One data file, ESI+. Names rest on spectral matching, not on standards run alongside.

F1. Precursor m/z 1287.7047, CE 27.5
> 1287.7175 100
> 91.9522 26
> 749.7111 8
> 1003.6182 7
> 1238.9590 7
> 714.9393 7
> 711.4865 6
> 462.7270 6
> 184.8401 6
No annotation. RT = 88 s

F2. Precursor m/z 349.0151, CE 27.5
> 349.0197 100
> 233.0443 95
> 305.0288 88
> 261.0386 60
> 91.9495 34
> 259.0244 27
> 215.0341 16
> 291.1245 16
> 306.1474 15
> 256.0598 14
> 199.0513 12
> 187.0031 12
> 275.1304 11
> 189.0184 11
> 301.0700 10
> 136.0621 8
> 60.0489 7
Unassigned. RT = 102 s

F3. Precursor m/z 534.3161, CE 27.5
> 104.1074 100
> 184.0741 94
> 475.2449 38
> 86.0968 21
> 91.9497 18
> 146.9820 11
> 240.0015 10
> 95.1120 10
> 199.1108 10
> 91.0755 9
The ion is C24H50NNaO8P+. Likely class: Glycerophospholipids. RT = 102 s.
Assigned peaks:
475.2449 C21H41NaO8P+ loss of C3H9N
146.9820 C2H5NaO4P+
104.1074 C5H14NO+
91.0755 C4H11O2+
86.0968 C5H12N+

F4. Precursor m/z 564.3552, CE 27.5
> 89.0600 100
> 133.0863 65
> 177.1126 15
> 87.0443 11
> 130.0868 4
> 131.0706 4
Formula C24H50O13, ion [M+NH4]+. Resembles dodecaethylene glycol (O(CCOCCOCCOCCO)CCOCCOCCOCCOCCOCCOCCOCCO) but not peak for peak; possibly an isomer. Belongs to Organic oxygen compounds > Organooxygen compounds. RT = 72 s.
Assigned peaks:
177.1126 C8H17O4+
133.0863 C6H13O3+
131.0706 C6H11O3+
89.0600 C4H9O2+
87.0443 C4H7O2+

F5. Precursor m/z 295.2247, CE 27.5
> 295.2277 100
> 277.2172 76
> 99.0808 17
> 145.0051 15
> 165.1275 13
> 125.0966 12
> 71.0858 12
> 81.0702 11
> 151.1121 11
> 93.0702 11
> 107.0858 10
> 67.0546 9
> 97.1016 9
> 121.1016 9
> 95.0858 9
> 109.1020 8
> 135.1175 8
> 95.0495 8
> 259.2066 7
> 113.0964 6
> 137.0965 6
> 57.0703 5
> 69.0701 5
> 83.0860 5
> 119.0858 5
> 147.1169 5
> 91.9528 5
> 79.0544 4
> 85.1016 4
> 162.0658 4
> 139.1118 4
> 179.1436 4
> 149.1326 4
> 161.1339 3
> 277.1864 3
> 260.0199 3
Ion formula probably C18H31O3+. RT = 98 s.
Assigned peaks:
295.2277 precursor
277.2172 C18H29O2+ loss of H2O
259.2066 C18H27O+ loss of 2 H2O
179.1436 C12H19O+
165.1275 C11H17O+
161.1339 C12H17+
151.1121 C10H15O+
149.1326 C11H17+
147.1169 C11H15+
139.1118 C9H15O+
137.0965 C9H13O+
135.1175 C10H15+
125.0966 C8H13O+
121.1016 C9H13+
119.0858 C9H11+
113.0964 C7H13O+
109.1020 C8H13+
107.0858 C8H11+
99.0808 C6H11O+
97.1016 C7H13+
95.0858 C7H11+
95.0495 C6H7O+
93.0702 C7H9+
85.1016 C6H13+
83.0860 C6H11+
81.0702 C6H9+
79.0544 C6H7+
71.0858 C5H11+
69.0701 C5H9+
67.0546 C5H7+
57.0703 C4H9+

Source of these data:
Organism: Mus musculus
MS platform: Thermo Q Exactive Orbitrap
Treatment: dimethyl fumarate
Medium: control diet
Material: blood plasma
Run details: chromatography: Reversed phase; Thermo Acclaim C30 (150 x 2.1mm,3um); diet: ctrl; sample source: Plasma
Dataset: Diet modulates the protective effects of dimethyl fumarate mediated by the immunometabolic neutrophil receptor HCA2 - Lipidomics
